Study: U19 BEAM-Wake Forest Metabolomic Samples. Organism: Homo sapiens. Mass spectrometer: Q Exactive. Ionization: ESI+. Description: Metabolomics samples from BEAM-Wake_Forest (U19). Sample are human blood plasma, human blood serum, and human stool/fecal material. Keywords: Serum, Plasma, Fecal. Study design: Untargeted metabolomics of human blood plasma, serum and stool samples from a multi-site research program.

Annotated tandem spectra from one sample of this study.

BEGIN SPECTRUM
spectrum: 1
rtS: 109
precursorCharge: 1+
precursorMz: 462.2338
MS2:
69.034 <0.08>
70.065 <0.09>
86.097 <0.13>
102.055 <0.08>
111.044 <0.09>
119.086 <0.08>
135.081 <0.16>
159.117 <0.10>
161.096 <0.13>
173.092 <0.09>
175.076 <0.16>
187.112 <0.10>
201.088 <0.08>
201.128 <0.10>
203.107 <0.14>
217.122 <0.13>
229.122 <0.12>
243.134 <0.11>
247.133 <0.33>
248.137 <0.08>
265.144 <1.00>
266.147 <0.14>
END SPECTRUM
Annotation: Likely formula C21H32O10 ([M+NH4]+, ion C21H36NO10+).
Chance of each structure for C21H32O10 [M+NH4]+: dihydrophaseic acid 4-O-glucoside, CC(C=CC1(O)C2(C)COC1(C)CC(OC1OC(CO)C(O)C(O)C1O)C2)=CC(=O)O (0.27); CC1C2(OC3OC(CO)C(O)C(O)C3O)CC34CC(=O)OC3(CC(O)C4C)C1(C)CO2 (0.05); other (0.68)
Fragment ions: m/z 69.034 C4H5O+; m/z 111.044 C6H7O2+; m/z 119.086 C9H11+; m/z 135.081 C9H11O+; m/z 159.117 C12H15+; m/z 161.096 C11H13O+; m/z 175.076 C11H11O2+; m/z 187.112 C13H15O+; m/z 201.128 C14H17O+; m/z 203.107 C13H15O2+; m/z 217.122 C14H17O2+; m/z 229.122 C15H17O2+; m/z 247.133 C15H19O3+; m/z 265.144 C15H21O4+

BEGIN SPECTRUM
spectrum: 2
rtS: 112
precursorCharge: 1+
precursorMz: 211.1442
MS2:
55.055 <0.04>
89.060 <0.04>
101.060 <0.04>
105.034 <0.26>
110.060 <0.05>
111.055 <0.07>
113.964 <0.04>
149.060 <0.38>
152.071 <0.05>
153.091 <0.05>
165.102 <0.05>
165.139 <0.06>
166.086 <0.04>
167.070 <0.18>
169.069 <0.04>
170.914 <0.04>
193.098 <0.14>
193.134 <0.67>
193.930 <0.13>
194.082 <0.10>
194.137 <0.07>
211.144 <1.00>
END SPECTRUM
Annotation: The ion is C11H19N2O2+.
Fragment ions: m/z 55.055 C4H7+; m/z 101.060 C5H9O2+; m/z 105.034 C7H5O+; m/z 110.060 C6H8NO+; m/z 111.055 C5H7N2O+; m/z 152.071 C8H10NO2+ (loss of C3H9N); m/z 153.091 C9H13O2+ (loss of C2H6N2); m/z 165.102 C9H13N2O+ (loss of C2H6O); m/z 165.139 C10H17N2+ (loss of CH2O2); m/z 166.086 C9H12NO2+ (loss of C2H7N); m/z 193.134 C11H17N2O+ (loss of H2O); m/z 211.144 C11H19N2O2+ precursor

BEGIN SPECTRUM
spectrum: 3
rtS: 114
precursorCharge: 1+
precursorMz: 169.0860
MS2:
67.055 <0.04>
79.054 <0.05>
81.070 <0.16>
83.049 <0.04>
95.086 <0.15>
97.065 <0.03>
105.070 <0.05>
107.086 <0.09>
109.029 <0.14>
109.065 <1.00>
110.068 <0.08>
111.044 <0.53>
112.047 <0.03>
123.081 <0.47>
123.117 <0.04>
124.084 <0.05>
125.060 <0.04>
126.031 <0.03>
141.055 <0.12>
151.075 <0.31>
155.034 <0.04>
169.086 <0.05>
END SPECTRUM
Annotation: The ion is C9H13O3+.
Fragment ions: m/z 79.054 C6H7+ (loss of C3H6O3); m/z 81.070 C6H9+ (loss of C3H4O3); m/z 83.049 C5H7O+ (loss of C4H6O2); m/z 95.086 C7H11+ (loss of C2H2O3); m/z 105.070 C8H9+ (loss of CH2O2 + H2O); m/z 107.086 C8H11+ (loss of CH2O3); m/z 109.029 C6H5O2+ (loss of C3H8O); m/z 109.065 C7H9O+ (loss of C2H4O2); m/z 111.044 C6H7O2+ (loss of C3H6O); m/z 123.081 C8H11O+ (loss of CH2O2); m/z 141.055 C7H9O3+ (loss of C2H4); m/z 151.075 C9H11O2+ (loss of H2O); m/z 169.086 C9H13O3+ precursor

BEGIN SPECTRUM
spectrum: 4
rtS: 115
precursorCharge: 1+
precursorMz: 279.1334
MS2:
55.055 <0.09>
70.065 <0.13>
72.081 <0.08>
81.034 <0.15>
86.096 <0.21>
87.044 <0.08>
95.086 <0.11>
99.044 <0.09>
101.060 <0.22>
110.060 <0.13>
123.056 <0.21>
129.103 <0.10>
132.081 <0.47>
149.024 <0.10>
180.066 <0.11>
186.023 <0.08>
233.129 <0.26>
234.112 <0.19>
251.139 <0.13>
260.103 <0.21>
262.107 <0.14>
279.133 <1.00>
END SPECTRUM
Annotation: Best formula C14H18N2O4 as [M+H]+; not identified further.
Fragment ions: m/z 55.055 C4H7+; m/z 70.065 C4H8N+; m/z 72.081 C4H10N+; m/z 81.034 C5H5O+; m/z 86.096 C5H12N+; m/z 87.044 C4H7O2+; m/z 95.086 C7H11+; m/z 99.044 C5H7O2+; m/z 101.060 C5H9O2+; m/z 110.060 C6H8NO+; m/z 123.056 C6H7N2O+; m/z 129.103 C6H13N2O+; m/z 132.081 C9H10N+; m/z 149.024 C8H5O3+; m/z 180.066 C9H10NO3+ (loss of C5H9NO); m/z 233.129 C13H17N2O2+ (loss of CH2O2); m/z 234.112 C13H16NO3+ (loss of CH3NO); m/z 251.139 C13H19N2O3+ (loss of CO); m/z 262.107 C14H16NO4+ (loss of NH3); m/z 279.133 C14H19N2O4+ precursor

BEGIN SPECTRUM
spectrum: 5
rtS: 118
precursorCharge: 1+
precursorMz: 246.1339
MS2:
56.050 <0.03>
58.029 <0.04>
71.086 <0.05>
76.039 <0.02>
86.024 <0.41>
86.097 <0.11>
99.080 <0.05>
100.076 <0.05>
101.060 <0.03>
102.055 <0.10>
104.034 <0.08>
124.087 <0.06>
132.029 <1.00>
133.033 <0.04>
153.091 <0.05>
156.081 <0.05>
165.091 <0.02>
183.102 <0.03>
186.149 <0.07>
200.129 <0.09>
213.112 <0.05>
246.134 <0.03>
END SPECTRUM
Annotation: Likely formula C11H19NO5 ([M+H]+, ion C11H20NO5+).
Chance of each structure for C11H19NO5 [M+H]+: CCCCCC(=O)CC(NCC(=O)O)C(=O)O (in silico) (0.21); other (0.79)
Fragment ions: m/z 71.086 C5H11+; m/z 86.024 C3H4NO2+; m/z 86.097 C5H12N+; m/z 99.080 C6H11O+; m/z 100.076 C5H10NO+; m/z 102.055 C4H8NO2+; m/z 104.034 C3H6NO3+; m/z 132.029 C4H6NO4+; m/z 153.091 C9H13O2+ (loss of C2H7NO3); m/z 156.081 C11H10N+ (loss of H10O5); m/z 200.129 C10H18NO3+ (loss of CH2O2); m/z 246.134 C11H20NO5+ precursor

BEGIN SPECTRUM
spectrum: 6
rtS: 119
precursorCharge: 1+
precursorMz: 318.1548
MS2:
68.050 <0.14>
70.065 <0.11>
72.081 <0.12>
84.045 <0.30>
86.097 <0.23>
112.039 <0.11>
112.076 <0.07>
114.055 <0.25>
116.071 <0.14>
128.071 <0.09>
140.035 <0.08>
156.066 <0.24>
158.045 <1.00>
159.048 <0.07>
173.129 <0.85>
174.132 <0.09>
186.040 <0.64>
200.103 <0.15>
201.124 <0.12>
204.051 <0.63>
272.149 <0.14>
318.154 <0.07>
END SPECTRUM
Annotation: Likely formula C14H23NO7 ([M+H]+, ion C14H24NO7+). Class: Carboxylic acids and derivatives.
Fragment ions: m/z 68.050 C4H6N+; m/z 70.065 C4H8N+; m/z 72.081 C4H10N+; m/z 84.045 C4H6NO+; m/z 86.097 C5H12N+; m/z 112.039 C5H6NO2+; m/z 112.076 C6H10NO+; m/z 114.055 C5H8NO2+; m/z 116.071 C5H10NO2+; m/z 128.071 C6H10NO2+; m/z 140.035 C6H6NO3+; m/z 156.066 C7H10NO3+; m/z 158.045 C6H8NO4+; m/z 186.040 C7H8NO5+; m/z 204.051 C7H10NO6+; m/z 272.149 C13H22NO5+ (loss of CH2O2); m/z 318.154 C14H24NO7+ precursor

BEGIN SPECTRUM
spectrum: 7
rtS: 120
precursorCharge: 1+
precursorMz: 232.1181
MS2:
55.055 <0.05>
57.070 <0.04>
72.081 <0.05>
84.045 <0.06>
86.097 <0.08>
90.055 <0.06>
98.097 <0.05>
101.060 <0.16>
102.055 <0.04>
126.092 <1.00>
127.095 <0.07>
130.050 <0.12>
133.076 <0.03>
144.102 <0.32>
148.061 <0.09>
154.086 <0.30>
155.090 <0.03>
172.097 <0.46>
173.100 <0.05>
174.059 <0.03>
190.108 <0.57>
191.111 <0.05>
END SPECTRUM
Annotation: Likely formula C10H17NO5 ([M+H]+, ion C10H18NO5+).
Fragment ions: m/z 55.055 C4H7+; m/z 72.081 C4H10N+; m/z 84.045 C4H6NO+; m/z 86.097 C5H12N+; m/z 90.055 C3H8NO2+; m/z 98.097 C6H12N+; m/z 101.060 C5H9O2+; m/z 102.055 C4H8NO2+; m/z 126.092 C7H12NO+; m/z 130.050 C5H8NO3+; m/z 144.102 C7H14NO2+ (loss of C3H4O3); m/z 148.061 C5H10NO4+ (loss of C5H8O); m/z 154.086 C8H12NO2+ (loss of C2H6O3); m/z 172.097 C8H14NO3+ (loss of C2H4O2); m/z 190.108 C8H16NO4+ (loss of C2H2O)

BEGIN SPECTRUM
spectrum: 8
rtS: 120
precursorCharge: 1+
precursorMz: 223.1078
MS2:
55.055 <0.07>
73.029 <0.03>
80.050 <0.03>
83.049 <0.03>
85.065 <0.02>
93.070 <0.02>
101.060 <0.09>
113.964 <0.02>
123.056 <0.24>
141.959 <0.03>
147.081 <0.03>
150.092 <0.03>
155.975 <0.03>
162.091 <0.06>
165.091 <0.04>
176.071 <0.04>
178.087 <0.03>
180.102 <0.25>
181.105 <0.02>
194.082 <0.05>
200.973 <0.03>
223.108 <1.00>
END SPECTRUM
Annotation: The ion is C11H15N2O3+.
Fragment ions: m/z 55.055 C4H7+; m/z 73.029 C3H5O2+; m/z 80.050 C5H6N+; m/z 83.049 C5H7O+; m/z 85.065 C5H9O+; m/z 93.070 C7H9+; m/z 101.060 C5H9O2+; m/z 123.056 C6H7N2O+; m/z 147.081 C10H11O+ (loss of CH4N2O2); m/z 150.092 C9H12NO+ (loss of C2H3NO2); m/z 162.091 C10H12NO+ (loss of CH3NO2); m/z 165.091 C10H13O2+ (loss of CH2N2O); m/z 176.071 C10H10NO2+ (loss of CH5NO); m/z 178.087 C10H12NO2+ (loss of CH3NO); m/z 180.102 C10H14NO2+ (loss of HNCO); m/z 194.082 C10H12NO3+ (loss of CH3N); m/z 223.108 C11H15N2O3+ precursor

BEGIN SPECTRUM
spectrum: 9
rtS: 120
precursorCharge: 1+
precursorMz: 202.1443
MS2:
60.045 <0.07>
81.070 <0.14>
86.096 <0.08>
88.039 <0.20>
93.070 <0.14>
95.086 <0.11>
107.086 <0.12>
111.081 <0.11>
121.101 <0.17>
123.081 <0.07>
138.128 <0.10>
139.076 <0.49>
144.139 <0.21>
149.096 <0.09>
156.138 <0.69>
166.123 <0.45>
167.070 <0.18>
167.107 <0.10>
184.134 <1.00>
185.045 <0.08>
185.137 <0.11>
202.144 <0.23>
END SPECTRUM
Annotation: Likely formula C10H19NO3 ([M+H]+, ion C10H20NO3+).
Fragment ions: m/z 60.045 C2H6NO+; m/z 81.070 C6H9+; m/z 86.096 C5H12N+; m/z 88.039 C3H6NO2+; m/z 93.070 C7H9+; m/z 95.086 C7H11+; m/z 107.086 C8H11+ (loss of C2H9NO3); m/z 111.081 C7H11O+ (loss of C3H9NO2); m/z 121.101 C9H13+ (loss of CH7NO3); m/z 123.081 C8H11O+ (loss of C2H9NO2); m/z 138.128 C9H16N+ (loss of CH2O2 + H2O); m/z 139.076 C8H11O2+ (loss of C2H9NO); m/z 144.139 C8H18NO+ (loss of C2H2O2); m/z 149.096 C10H13O+ (loss of 2 H2O + NH3); m/z 156.138 C9H18NO+ (loss of CH2O2); m/z 166.123 C10H16NO+ (loss of 2 H2O); m/z 167.107 C10H15O2+ (loss of H2O + NH3); m/z 184.134 C10H18NO2+ (loss of H2O); m/z 202.144 C10H20NO3+ precursor

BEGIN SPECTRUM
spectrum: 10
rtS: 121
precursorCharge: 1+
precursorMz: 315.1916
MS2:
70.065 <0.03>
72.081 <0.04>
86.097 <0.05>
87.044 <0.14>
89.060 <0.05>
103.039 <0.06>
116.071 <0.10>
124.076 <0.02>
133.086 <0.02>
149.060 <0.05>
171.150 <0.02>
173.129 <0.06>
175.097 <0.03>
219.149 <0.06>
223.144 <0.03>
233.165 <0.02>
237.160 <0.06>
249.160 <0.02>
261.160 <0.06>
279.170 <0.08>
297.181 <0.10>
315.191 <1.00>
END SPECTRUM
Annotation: Tentative composition C15H27N2O5+.
Fragment ions: m/z 70.065 C4H8N+; m/z 72.081 C4H10N+; m/z 86.097 C5H12N+; m/z 87.044 C4H7O2+; m/z 89.060 C4H9O2+; m/z 103.039 C4H7O3+; m/z 116.071 C5H10NO2+; m/z 124.076 C7H10NO+; m/z 133.086 C6H13O3+; m/z 149.060 C9H9O2+; m/z 171.150 C9H19N2O+; m/z 173.129 C8H17N2O2+; m/z 175.097 C8H15O4+; m/z 219.149 C13H19N2O+ (loss of C2H8O4); m/z 223.144 C12H19N2O2+ (loss of C3H8O3); m/z 233.165 C14H21N2O+ (loss of CH6O4); m/z 237.160 C13H21N2O2+ (loss of C2H6O3); m/z 249.160 C14H21N2O2+ (loss of CH6O3); m/z 261.160 C15H21N2O2+ (loss of 3 H2O); m/z 279.170 C15H23N2O3+ (loss of 2 H2O); m/z 297.181 C15H25N2O4+ (loss of H2O); m/z 315.191 C15H27N2O5+ precursor

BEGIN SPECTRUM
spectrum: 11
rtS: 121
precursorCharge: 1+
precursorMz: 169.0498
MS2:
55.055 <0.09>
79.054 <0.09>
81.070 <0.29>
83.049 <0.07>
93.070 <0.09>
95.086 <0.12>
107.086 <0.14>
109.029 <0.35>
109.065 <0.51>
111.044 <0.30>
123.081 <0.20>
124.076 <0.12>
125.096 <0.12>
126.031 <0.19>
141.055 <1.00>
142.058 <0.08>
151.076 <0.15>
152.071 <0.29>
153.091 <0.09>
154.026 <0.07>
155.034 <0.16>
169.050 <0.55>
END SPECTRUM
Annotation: Likely formula C8H8O4 ([M+H]+, ion C8H9O4+).
Chance of each structure for C8H8O4 [M+H]+: 2,6-Dimethoxyquinone, COC1=CC(=O)C=C(OC)C1=O (0.18); 2,5-Dimethoxy-1,4-benzoquinone, COC1=CC(=O)C(OC)=CC1=O (0.14); 4,5-dimethoxycyclohexa-3,5-diene-1,2-dione, COC1=CC(=O)C(=O)C=C1OC (0.05); 3,5-dimethoxycyclohexa-3,5-diene-1,2-dione, COC1=CC(=O)C(=O)C(OC)=C1 (0.04); other (0.59)
Fragment ions: m/z 55.055 C4H7+; m/z 79.054 C6H7+ (loss of C2H2O4); m/z 81.070 C6H9+ (loss of C2O4); m/z 83.049 C5H7O+ (loss of C3H2O3); m/z 109.029 C6H5O2+ (loss of C2H4O2); m/z 111.044 C6H7O2+ (loss of C2H2O2); m/z 126.031 C6H6O3+•; m/z 141.055 C7H9O3+ (loss of CO); m/z 155.034 C7H7O4+ (loss of CH2); m/z 169.050 C8H9O4+ precursor

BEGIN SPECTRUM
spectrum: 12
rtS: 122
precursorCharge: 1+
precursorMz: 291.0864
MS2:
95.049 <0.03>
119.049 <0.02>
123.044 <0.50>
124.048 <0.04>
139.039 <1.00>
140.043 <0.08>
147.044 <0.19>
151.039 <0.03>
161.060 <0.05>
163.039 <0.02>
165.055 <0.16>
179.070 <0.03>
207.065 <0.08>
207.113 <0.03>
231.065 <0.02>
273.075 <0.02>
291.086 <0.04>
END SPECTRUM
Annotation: Putatively epicatechin (C15H14O6, [M+H]+): Oc1cc(O)c2c(c1)OC(c1ccc(O)c(O)c1)C(O)C2 The spectrum does not separate it from 3`,4,4`,5,7-Pentahydroxyflavan (Oc1cc(O)c2c(c1)OC(c1ccc(O)c(O)c1)CC2O).
Fragment ions: m/z 95.049 C6H7O+; m/z 119.049 C8H7O+; m/z 123.044 C7H7O2+; m/z 139.039 C7H7O3+; m/z 147.044 C9H7O2+; m/z 151.039 C8H7O3+; m/z 161.060 C10H9O2+; m/z 163.039 C9H7O3+; m/z 165.055 C9H9O3+; m/z 179.070 C10H11O3+; m/z 207.065 C11H11O4+ (loss of C4H4O2); m/z 291.086 C15H15O6+ precursor

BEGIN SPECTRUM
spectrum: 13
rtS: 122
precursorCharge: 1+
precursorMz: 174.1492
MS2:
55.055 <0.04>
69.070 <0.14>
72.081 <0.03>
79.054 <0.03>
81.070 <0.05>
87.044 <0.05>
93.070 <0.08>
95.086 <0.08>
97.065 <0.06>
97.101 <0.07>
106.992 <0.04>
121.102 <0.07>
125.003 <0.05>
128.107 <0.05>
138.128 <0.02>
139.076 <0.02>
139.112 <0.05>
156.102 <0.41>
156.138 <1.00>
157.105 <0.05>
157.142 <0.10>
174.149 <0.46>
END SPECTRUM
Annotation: The ion is C9H20NO2+.
Chance of each structure for C9H19NO2 [M+H]+: 9-aminononanoic acid, NCCCCCCCCC(=O)O (0.20); other (0.80)
Fragment ions: m/z 55.055 C4H7+; m/z 69.070 C5H9+; m/z 81.070 C6H9+ (loss of C3H11NO2); m/z 87.044 C4H7O2+ (loss of C5H13N); m/z 93.070 C7H9+ (loss of C2H11NO2); m/z 95.086 C7H11+ (loss of C2H9NO2); m/z 97.065 C6H9O+ (loss of C3H11NO); m/z 97.101 C7H13+ (loss of C2H7NO2); m/z 121.102 C9H13+ (loss of 2 H2O + NH3); m/z 128.107 C7H14NO+ (loss of C2H6O); m/z 139.112 C9H15O+ (loss of H2O + NH3); m/z 156.138 C9H18NO+ (loss of H2O); m/z 174.149 C9H20NO2+ precursor

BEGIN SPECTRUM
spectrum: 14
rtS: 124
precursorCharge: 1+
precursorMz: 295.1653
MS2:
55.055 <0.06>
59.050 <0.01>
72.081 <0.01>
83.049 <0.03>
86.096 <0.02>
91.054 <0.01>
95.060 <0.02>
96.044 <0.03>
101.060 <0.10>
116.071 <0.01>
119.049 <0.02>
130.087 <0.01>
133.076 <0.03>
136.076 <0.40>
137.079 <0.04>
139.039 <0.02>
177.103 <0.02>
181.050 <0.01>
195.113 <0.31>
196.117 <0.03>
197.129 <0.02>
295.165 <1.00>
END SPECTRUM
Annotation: The ion is C15H23N2O4+.
Fragment ions: m/z 55.055 C4H7+; m/z 83.049 C5H7O+; m/z 86.096 C5H12N+; m/z 95.060 C5H7N2+; m/z 96.044 C5H6NO+; m/z 101.060 C5H9O2+; m/z 119.049 C8H7O+; m/z 133.076 C8H9N2+; m/z 136.076 C8H10NO+; m/z 139.039 C7H7O3+; m/z 177.103 C10H13N2O+; m/z 195.113 C10H15N2O2+; m/z 197.129 C10H17N2O2+ (loss of C5H6O2); m/z 295.165 C15H23N2O4+ precursor

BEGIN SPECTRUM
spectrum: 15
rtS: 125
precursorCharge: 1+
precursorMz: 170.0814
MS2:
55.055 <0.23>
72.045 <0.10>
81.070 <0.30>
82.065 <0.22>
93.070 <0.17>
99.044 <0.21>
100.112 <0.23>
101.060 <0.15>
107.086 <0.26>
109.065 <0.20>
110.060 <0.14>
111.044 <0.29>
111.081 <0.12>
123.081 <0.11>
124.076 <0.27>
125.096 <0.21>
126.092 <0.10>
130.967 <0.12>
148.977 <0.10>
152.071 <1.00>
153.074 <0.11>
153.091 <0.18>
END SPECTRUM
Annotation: The ion is C8H12NO3+.
Fragment ions: m/z 55.055 C4H7+; m/z 72.045 C3H6NO+ (loss of C5H6O2); m/z 81.070 C6H9+ (loss of C2H3NO3); m/z 82.065 C5H8N+ (loss of C3H4O3); m/z 93.070 C7H9+ (loss of CH3NO3); m/z 99.044 C5H7O2+ (loss of C3H5NO); m/z 101.060 C5H9O2+ (loss of C3H3NO); m/z 109.065 C7H9O+ (loss of CH3NO2); m/z 110.060 C6H8NO+ (loss of C2H4O2); m/z 111.044 C6H7O2+ (loss of C2H5NO); m/z 111.081 C7H11O+ (loss of CHNO2); m/z 124.076 C7H10NO+ (loss of CH2O2); m/z 126.092 C7H12NO+ (loss of CO2); m/z 152.071 C8H10NO2+ (loss of H2O)

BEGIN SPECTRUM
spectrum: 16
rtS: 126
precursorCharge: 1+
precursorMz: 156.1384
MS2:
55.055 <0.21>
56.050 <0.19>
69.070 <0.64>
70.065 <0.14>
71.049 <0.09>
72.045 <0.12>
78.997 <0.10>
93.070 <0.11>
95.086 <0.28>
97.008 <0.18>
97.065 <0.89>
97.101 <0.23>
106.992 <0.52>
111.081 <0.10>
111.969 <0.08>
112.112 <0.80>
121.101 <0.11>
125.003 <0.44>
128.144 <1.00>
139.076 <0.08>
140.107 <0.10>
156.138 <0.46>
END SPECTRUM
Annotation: The ion is C9H18NO+.
Fragment ions: m/z 55.055 C4H7+; m/z 56.050 C3H6N+; m/z 69.070 C5H9+ (loss of C4H9NO); m/z 70.065 C4H8N+ (loss of C5H10O); m/z 71.049 C4H7O+ (loss of C5H11N); m/z 72.045 C3H6NO+ (loss of C6H12); m/z 93.070 C7H9+ (loss of C2H9NO); m/z 95.086 C7H11+ (loss of C2H7NO); m/z 97.065 C6H9O+ (loss of C3H9N); m/z 97.101 C7H13+ (loss of C2H5NO); m/z 111.081 C7H11O+ (loss of C2H7N); m/z 112.112 C7H14N+ (loss of C2H4O); m/z 121.101 C9H13+ (loss of H2O + NH3); m/z 128.144 C8H18N+ (loss of CO); m/z 140.107 C8H14NO+ (loss of CH4); m/z 156.138 C9H18NO+ precursor

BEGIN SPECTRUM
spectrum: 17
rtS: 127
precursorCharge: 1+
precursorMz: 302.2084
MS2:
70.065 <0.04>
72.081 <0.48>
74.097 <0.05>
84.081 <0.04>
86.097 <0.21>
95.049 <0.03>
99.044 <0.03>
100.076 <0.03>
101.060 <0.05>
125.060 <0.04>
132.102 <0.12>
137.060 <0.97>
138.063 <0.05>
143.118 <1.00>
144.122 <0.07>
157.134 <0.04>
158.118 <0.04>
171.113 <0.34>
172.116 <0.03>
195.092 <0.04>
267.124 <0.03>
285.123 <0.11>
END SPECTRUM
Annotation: Likely formula C14H27N3O4 ([M+H]+, ion C14H28N3O4+).
Chance of each structure for C14H27N3O4 [M+H]+: Ala-Val-Leu, CC(C)CC(NC(=O)C(NC(=O)C(C)N)C(C)C)C(=O)O (0.19); Ala-Val-Ile, CCC(C)C(NC(=O)C(NC(=O)C(C)N)C(C)C)C(=O)O (0.09); other (0.72)
Fragment ions: m/z 72.081 C4H10N+; m/z 74.097 C4H12N+; m/z 86.097 C5H12N+; m/z 101.060 C5H9O2+; m/z 132.102 C6H14NO2+; m/z 137.060 C8H9O2+; m/z 143.118 C7H15N2O+; m/z 157.134 C8H17N2O+; m/z 171.113 C8H15N2O2+

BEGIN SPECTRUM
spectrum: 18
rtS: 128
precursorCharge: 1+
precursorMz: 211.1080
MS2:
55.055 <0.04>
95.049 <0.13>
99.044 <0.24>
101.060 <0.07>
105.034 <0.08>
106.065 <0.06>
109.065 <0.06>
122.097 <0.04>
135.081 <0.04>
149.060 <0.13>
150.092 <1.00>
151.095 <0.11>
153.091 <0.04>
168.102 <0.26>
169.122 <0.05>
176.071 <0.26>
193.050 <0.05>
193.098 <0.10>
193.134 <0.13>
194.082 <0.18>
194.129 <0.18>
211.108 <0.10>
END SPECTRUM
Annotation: Likely formula C10H14N2O3 ([M+H]+, ion C10H15N2O3+).
Fragment ions: m/z 95.049 C6H7O+; m/z 99.044 C5H7O2+; m/z 101.060 C5H9O2+; m/z 105.034 C7H5O+; m/z 106.065 C7H8N+; m/z 109.065 C7H9O+; m/z 149.060 C9H9O2+ (loss of CH6N2O); m/z 150.092 C9H12NO+ (loss of CH3NO2); m/z 153.091 C9H13O2+ (loss of CH2N2O); m/z 168.102 C9H14NO2+ (loss of HNCO); m/z 176.071 C10H10NO2+ (loss of H2O + NH3); m/z 193.098 C10H13N2O2+ (loss of H2O); m/z 194.082 C10H12NO3+ (loss of NH3); m/z 211.108 C10H15N2O3+ precursor

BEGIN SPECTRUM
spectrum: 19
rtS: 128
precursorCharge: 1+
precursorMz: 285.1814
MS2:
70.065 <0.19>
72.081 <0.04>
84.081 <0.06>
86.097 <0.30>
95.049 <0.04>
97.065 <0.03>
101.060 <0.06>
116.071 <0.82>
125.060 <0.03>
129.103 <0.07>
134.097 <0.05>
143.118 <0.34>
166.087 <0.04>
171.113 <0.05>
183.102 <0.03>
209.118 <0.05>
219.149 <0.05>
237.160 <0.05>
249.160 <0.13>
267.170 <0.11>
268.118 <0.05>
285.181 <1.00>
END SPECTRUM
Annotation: Tentative composition C14H25N2O4+.
Fragment ions: m/z 70.065 C4H8N+; m/z 72.081 C4H10N+; m/z 84.081 C5H10N+; m/z 86.097 C5H12N+; m/z 95.049 C6H7O+; m/z 97.065 C6H9O+; m/z 101.060 C5H9O2+; m/z 116.071 C5H10NO2+; m/z 129.103 C6H13N2O+; m/z 134.097 C9H12N+; m/z 143.118 C7H15N2O+; m/z 166.087 C9H12NO2+; m/z 171.113 C8H15N2O2+; m/z 183.102 C10H15O3+; m/z 209.118 C12H17O3+ (loss of C2H8N2O); m/z 219.149 C13H19N2O+ (loss of CH6O3); m/z 237.160 C13H21N2O2+ (loss of CH4O2); m/z 249.160 C14H21N2O2+ (loss of 2 H2O); m/z 267.170 C14H23N2O3+ (loss of H2O); m/z 285.181 C14H25N2O4+ precursor

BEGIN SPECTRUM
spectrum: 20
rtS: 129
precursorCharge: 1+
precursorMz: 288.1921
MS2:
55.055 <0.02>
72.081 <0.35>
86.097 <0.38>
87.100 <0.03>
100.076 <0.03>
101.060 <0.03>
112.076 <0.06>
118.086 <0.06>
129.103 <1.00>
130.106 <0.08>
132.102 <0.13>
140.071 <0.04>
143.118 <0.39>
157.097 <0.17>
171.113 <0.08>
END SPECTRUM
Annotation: Likely formula C13H25N3O4 ([M+H]+, ion C13H26N3O4+).
Chance of each structure for C13H25N3O4 [M+H]+: Gly-Val-Leu, CC(C)CC(NC(=O)C(NC(=O)CN)C(C)C)C(=O)O (0.32); Gly-Val-Ile, CCC(C)C(NC(=O)C(NC(=O)CN)C(C)C)C(=O)O (0.07); other (0.61)
Fragment ions: m/z 72.081 C4H10N+; m/z 86.097 C5H12N+; m/z 112.076 C6H10NO+; m/z 118.086 C5H12NO2+; m/z 129.103 C6H13N2O+; m/z 132.102 C6H14NO2+; m/z 143.118 C7H15N2O+; m/z 157.097 C7H13N2O2+; m/z 171.113 C8H15N2O2+
